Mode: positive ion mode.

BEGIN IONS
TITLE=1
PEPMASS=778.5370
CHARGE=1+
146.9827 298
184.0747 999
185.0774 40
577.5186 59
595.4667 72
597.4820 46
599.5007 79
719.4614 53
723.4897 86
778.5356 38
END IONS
[M+H]+ of PC 36:6, C44H76NO8P. (p = 0.98). Eluted at 8.0 min.
Annotated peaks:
  778.5356 C44H77NO8P+ (precursor)
  577.5186 C37H69O4+
  184.0747 C5H15NO4P+

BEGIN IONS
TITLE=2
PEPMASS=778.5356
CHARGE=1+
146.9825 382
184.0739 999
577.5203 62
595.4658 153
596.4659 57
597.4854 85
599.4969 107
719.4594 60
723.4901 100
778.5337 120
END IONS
[M+H]+ of PC 36:6, C44H76NO8P. (p = 0.96). Eluted at 7.9 min.
Annotated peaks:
  778.5337 C44H77NO8P+ (precursor)
  577.5203 C37H69O4+
  184.0739 C5H15NO4P+

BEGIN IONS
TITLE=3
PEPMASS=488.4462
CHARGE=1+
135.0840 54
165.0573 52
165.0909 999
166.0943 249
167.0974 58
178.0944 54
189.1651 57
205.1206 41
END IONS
Composition C32H58NO2+; not identified further. (p = 0.91). Eluted at 7.3 min.
Annotated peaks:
  189.1651 C14H21+
  165.0909 C10H13O2+

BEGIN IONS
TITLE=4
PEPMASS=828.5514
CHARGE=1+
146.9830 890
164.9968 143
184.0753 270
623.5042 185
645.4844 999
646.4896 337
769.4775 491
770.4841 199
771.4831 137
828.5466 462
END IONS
Composition C46H80NNaO8P+; not identified further. Class: Glycerophospholipids. (p = 0.98). Eluted at 7.6 min.
Annotated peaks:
  828.5466 C46H80NNaO8P+ (precursor)
  770.4841 C43H72NaO8P+•
  769.4775 C43H71NaO8P+ (loss of C3H9N)
  184.0753 C12H10NO+
  146.9830 C2H5NaO4P+

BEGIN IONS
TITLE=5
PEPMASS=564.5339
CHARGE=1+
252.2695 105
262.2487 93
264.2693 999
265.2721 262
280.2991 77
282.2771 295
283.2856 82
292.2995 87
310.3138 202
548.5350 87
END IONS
Head-group and chain ions give ceramide: Cer 18:1;O2/18:1, C36H69NO3, [M+H]+. Eluted at 7.9 min.
Annotated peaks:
  292.2995 C20H38N+
  280.2991 C19H38N+
  264.2693 C18H34N+
  252.2695 C17H34N+

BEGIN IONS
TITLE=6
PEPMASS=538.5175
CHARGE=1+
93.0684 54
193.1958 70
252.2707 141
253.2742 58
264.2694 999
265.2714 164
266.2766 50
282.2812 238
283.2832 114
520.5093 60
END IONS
Level 3: Cer 18:1;O2/16:0 | C34H67NO3 | [M+H]+. Eluted at 7.2 min.
Annotated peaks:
  520.5093 C34H66NO2+ (loss of H2O)
  282.2812 C18H36NO+
  264.2694 C18H34N+
  252.2707 C17H34N+
  193.1958 C14H25+

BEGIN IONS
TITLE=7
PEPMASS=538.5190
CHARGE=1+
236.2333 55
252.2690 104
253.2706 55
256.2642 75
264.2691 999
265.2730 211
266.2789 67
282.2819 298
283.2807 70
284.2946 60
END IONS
Fragments are those of a ceramide. Mass fits Cer 18:1;O2/16:0, C34H67NO3, as [M+H]+. Eluted at 7.7 min.
Annotated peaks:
  284.2946 C18H38NO+
  264.2691 C18H34N+
  256.2642 C16H34NO+
  252.2690 C17H34N+

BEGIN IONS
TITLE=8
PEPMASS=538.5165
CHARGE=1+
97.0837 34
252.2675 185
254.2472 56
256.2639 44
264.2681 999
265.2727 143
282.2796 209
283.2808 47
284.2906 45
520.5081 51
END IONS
[M+H]+ of Cer 18:1;O2/16:0, C34H67NO3 (rule-based lipid annotation). Double-bond positions are not determined. Eluted at 7.2 min.
Annotated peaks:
  520.5081 C34H66NO2+ (loss of H2O)
  282.2796 C18H36NO+
  264.2681 C18H34N+
  256.2639 C16H34NO+
  254.2472 C16H32NO+
  252.2675 C17H34N+

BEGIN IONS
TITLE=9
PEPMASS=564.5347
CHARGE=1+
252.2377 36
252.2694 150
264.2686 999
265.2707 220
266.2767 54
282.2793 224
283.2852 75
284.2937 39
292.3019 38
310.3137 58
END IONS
[M+H]+ of Cer 18:1;O2/18:1, C36H69NO3 (rule-based lipid annotation). Eluted at 7.3 min.
Annotated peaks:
  282.2793 C18H36NO+
  264.2686 C18H34N+
  252.2694 C17H34N+

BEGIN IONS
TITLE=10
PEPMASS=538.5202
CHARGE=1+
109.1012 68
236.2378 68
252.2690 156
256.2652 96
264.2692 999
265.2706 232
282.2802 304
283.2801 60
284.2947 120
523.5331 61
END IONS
Fragments are those of a ceramide. Mass fits Cer 18:1;O2/16:0, C34H67NO3, as [M+H]+. Eluted at 7.7 min.
Annotated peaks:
  284.2947 C18H38NO+
  282.2802 C18H36NO+
  264.2692 C18H34N+
  256.2652 C16H34NO+
  252.2690 C17H34N+
  236.2378 C16H30N+
  109.1012 C8H13+

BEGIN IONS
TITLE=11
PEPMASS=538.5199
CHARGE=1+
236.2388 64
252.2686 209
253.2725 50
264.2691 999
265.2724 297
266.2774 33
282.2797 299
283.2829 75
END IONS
[M+H]+ of Cer 18:1;O2/16:0, C34H67NO3 (rule-based lipid annotation). Double-bond positions are not determined. Eluted at 7.6 min.
Annotated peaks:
  282.2797 C18H36NO+
  264.2691 C18H34N+
  252.2686 C17H34N+
  236.2388 C16H30N+

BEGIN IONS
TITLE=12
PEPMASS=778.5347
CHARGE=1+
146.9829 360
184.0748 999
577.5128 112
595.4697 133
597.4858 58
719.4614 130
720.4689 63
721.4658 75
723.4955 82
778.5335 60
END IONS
[M+H]+ of PC 36:6, C44H76NO8P. (p = 0.96). Eluted at 7.4 min.
Annotated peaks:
  778.5335 C44H77NO8P+ (precursor)
  723.4955 C41H72O8P+ (loss of C3H5N)
  184.0748 C5H15NO4P+

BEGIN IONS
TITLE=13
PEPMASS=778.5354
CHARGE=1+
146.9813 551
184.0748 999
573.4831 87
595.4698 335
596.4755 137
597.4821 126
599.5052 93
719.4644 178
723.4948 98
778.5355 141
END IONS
[M+H]+ of PC 36:6, C44H76NO8P. (p = 0.94). Eluted at 7.4 min.
Annotated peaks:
  778.5355 C44H77NO8P+ (precursor)
  723.4948 C41H72O8P+ (loss of C3H5N)
  719.4644 C41H68O8P+ (loss of C3H9N)
  599.5052 C39H67O4+ (loss of C5H10NO4P)
  184.0748 C5H15NO4P+

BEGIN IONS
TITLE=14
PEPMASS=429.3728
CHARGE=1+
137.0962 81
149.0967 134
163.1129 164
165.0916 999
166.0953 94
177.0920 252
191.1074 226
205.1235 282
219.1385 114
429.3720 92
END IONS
Composition C29H49O2+; not identified further. Class: Prenol lipids. (p = 0.99). Eluted at 7.7 min.
Possible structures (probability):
  Cc1c(C)c2c(c(C)c1O)C=CC(C)(CCCC(C)CCCC(C)CCCC(C)C)O2 as [M+H]+ 12%
  Tocopherylquinone, CC1=C(C)C(=O)C(CCC(C)(O)CCCC(C)CCCC(C)CCCC(C)C)=C(C)C1=O as [M+H-H2O]+ 9%
  Cc1c(C)c2c(c(C)c1O)CCC(C)(CCCC(C)CCCC(C)CCCC(C)(C)O)O2 as [M+H-H2O]+ 4%
  13-hydroxy-alpha-tocopherol, Cc1c(C)c2c(c(C)c1O)CCC(C)(CCCC(C)CCCC(C)CCCC(C)CO)O2 as [M+H-H2O]+ 3%
  not listed 72%
Annotated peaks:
  429.3720 C29H49O2+ (precursor)
  219.1385 C14H19O2+
  205.1235 C13H17O2+
  191.1074 C12H15O2+
  177.0920 C11H13O2+
  165.0916 C10H13O2+
  163.1129 C11H15O+
  149.0967 C10H13O+
  137.0962 C9H13O+

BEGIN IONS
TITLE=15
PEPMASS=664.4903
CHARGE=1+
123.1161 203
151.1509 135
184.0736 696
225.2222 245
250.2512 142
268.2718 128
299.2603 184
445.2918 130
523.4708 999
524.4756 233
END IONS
Composition C35H71NO8P+; not identified further. Class: Glycerophospholipids. (p = 0.99). Eluted at 7.1 min.
Annotated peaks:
  523.4708 C33H63O4+ (loss of C2H8NO4P)
  445.2918 C20H46O8P+
  299.2603 C18H35O3+
  225.2222 C15H29O+
  184.0736 C5H15NO4P+
  123.1161 C9H15+

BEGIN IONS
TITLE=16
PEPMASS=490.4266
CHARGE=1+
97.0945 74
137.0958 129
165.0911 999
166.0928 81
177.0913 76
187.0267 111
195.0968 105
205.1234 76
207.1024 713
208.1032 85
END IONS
alpha-TOCHOPHERYL ACETATE, CC(=O)Oc1c(C)c(C)c2c(c1C)CCC(C)(CCCC(C)CCCC(C)CCCC(C)C)O2 or a close isomer (C31H52O3, [M+NH4]+). Class: Prenol lipids. (p = 0.95). Eluted at 7.7 min.
Possible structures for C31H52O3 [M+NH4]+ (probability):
  alpha-TOCHOPHERYL ACETATE, CC(=O)Oc1c(C)c(C)c2c(c1C)CCC(C)(CCCC(C)CCCC(C)CCCC(C)C)O2 27%
  CC(=O)Oc1c(C)c(C)c2c(c1C)CCC(C)(CCCCC(C)CCCC(C)CCC(C)C)O2 11%
  CCCCCCCCCCCCCCCCC1(C)CCc2c(C)c(OC(C)=O)c(C)c(C)c2O1 11%
  CCC(CCCC(C)CCCC(C)C)CCC1(C)CCc2c(C)c(OC(C)=O)c(C)c(C)c2O1 7%
  CCC(C)CCCC(C)CCCC(C)CCC1(C)CCc2c(C)c(OC(C)=O)c(C)c(C)c2O1 6%
  not listed 38%
Annotated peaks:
  207.1024 C12H15O3+
  205.1234 C13H17O2+
  177.0913 C11H13O2+
  165.0911 C10H13O2+
  137.0958 C9H13O+

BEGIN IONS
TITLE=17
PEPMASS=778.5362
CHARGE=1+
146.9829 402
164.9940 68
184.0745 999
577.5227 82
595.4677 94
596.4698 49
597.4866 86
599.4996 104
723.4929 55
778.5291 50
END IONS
[M+H]+ of PC 36:6, C44H76NO8P. (p = 0.97). Eluted at 7.9 min.
Annotated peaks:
  723.4929 C41H72O8P+ (loss of C3H5N)
  184.0745 C5H15NO4P+
  164.9940 C4H6O5P+

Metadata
Source: Mus musculus
MS platform: impact
Sample: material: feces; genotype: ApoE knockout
Data set: ApoE-Knockout Mice Hypoxia Antibiotics
